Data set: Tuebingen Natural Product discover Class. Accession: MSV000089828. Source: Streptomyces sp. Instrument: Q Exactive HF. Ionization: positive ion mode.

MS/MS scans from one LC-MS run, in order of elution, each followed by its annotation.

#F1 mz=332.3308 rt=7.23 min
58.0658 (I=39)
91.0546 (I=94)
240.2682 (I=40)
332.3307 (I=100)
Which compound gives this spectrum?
Benzyl-dimethyl-tetradecylammonium, CCCCCCCCCCCCCC[N+](C)(C)Cc1ccccc1 or a close isomer (C23H42N, [M]+). Likely class: Benzene and substituted derivatives.
Chance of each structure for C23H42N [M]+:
  Benzyl-dimethyl-tetradecylammonium, CCCCCCCCCCCCCC[N+](C)(C)Cc1ccccc1: 97%
  something else: 3%
Annotated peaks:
  m/z 58.0658 C3H8N+
  m/z 91.0546 C7H7+
  m/z 240.2682 C16H34N+ (loss of C7H8)
  m/z 332.3307 C23H42N+ (precursor)

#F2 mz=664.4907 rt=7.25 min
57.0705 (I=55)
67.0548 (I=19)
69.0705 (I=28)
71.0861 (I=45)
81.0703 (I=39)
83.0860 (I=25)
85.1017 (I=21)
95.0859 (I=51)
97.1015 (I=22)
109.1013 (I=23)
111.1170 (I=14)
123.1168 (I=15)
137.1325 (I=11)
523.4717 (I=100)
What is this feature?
Level 3: PE 30:0 | C35H70NO8P | [M+H]+. Sum composition; the individual chains are not resolved.
Annotated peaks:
  m/z 57.0705 C4H9+
  m/z 67.0548 C5H7+
  m/z 69.0705 C5H9+
  m/z 71.0861 C5H11+
  m/z 81.0703 C6H9+
  m/z 83.0860 C6H11+
  m/z 85.1017 C6H13+
  m/z 95.0859 C7H11+
  m/z 97.1015 C7H13+
  m/z 109.1013 C8H13+
  m/z 111.1170 C8H15+
  m/z 123.1168 C9H15+
  m/z 137.1325 C10H17+
  m/z 523.4717 C33H63O4+

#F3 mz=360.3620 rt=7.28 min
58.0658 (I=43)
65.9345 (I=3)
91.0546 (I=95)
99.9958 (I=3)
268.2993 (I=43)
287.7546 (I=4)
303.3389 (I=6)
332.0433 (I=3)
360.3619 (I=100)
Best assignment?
Cetalkonium, CCCCCCCCCCCCCCCC[N+](C)(C)Cc1ccccc1 or a close isomer (C25H46N, [M]+). Likely class: Benzene and substituted derivatives.
Chance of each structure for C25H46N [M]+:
  Cetalkonium, CCCCCCCCCCCCCCCC[N+](C)(C)Cc1ccccc1: 97%
  something else: 3%
Annotated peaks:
  m/z 58.0658 C3H8N+
  m/z 91.0546 C7H7+
  m/z 268.2993 C18H38N+ (loss of C7H8)
  m/z 360.3619 C25H46N+ (precursor)

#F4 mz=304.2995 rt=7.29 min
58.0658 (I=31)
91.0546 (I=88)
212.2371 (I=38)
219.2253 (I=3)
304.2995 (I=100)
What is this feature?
Benzododecinium, CCCCCCCCCCCC[N+](C)(C)Cc1ccccc1 or a close isomer (C21H38N, [M]+).
Chance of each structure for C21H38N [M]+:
  Benzododecinium, CCCCCCCCCCCC[N+](C)(C)Cc1ccccc1: 97%
  something else: 3%
Annotated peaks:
  m/z 58.0658 C3H8N+
  m/z 91.0546 C7H7+
  m/z 212.2371 C14H30N+ (loss of C7H8)
  m/z 304.2995 C21H38N+ (precursor)

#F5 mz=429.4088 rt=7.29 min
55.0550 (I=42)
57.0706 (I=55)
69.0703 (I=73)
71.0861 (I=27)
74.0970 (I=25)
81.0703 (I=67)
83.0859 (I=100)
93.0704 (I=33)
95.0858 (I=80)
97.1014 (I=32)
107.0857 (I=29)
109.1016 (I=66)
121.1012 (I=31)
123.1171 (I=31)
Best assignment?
Ion formula C30H53O+; adduct and structure open.
Annotated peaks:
  m/z 55.0550 C4H7+
  m/z 57.0706 C4H9+
  m/z 69.0703 C5H9+
  m/z 71.0861 C5H11+
  m/z 81.0703 C6H9+
  m/z 83.0859 C6H11+
  m/z 93.0704 C7H9+
  m/z 95.0858 C7H11+
  m/z 97.1014 C7H13+
  m/z 107.0857 C8H11+
  m/z 109.1016 C8H13+
  m/z 121.1012 C9H13+
  m/z 123.1171 C9H15+

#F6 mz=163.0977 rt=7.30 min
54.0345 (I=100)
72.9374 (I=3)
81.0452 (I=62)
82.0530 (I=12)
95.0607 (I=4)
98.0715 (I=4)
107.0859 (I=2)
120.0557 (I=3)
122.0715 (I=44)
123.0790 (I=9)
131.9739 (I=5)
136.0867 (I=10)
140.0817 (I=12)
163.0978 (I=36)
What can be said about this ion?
Ion formula C8H11N4+; adduct and structure open.
Annotated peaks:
  m/z 54.0345 C3H4N+
  m/z 81.0452 C4H5N2+ (loss of C4H6N2)
  m/z 98.0715 C4H8N3+ (loss of C4H3N)
  m/z 122.0715 C6H8N3+ (loss of C2H3N)
  m/z 136.0867 C7H10N3+ (loss of HCN)
  m/z 163.0978 C8H11N4+ (precursor)

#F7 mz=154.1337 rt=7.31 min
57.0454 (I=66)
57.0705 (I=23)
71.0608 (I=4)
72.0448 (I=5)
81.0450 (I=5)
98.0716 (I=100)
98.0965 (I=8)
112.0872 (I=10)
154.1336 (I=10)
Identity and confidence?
C8H16N3+; most likely C8H15N3 as [M+H]+. No structure assigned.
Annotated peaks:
  m/z 57.0454 C2H5N2+ (loss of C6H11N)
  m/z 57.0705 C4H9+ (loss of C4H7N3)
  m/z 71.0608 C3H7N2+ (loss of C5H9N)
  m/z 81.0450 C4H5N2+ (loss of C4H11N)
  m/z 98.0716 C4H8N3+ (loss of C4H8)
  m/z 98.0965 C6H12N+ (loss of C2H4N2)
  m/z 112.0872 C5H10N3+ (loss of C3H6)
  m/z 154.1336 C8H16N3+ (precursor)

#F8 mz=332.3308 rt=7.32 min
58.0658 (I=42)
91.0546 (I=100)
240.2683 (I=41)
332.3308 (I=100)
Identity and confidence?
Benzyl-dimethyl-tetradecylammonium, CCCCCCCCCCCCCC[N+](C)(C)Cc1ccccc1 or a close isomer (C23H42N, [M]+).
Chance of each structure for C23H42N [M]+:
  Benzyl-dimethyl-tetradecylammonium, CCCCCCCCCCCCCC[N+](C)(C)Cc1ccccc1: 97%
  something else: 3%
Annotated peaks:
  m/z 58.0658 C3H8N+
  m/z 91.0546 C7H7+
  m/z 240.2683 C16H34N+ (loss of C7H8)
  m/z 332.3308 C23H42N+ (precursor)
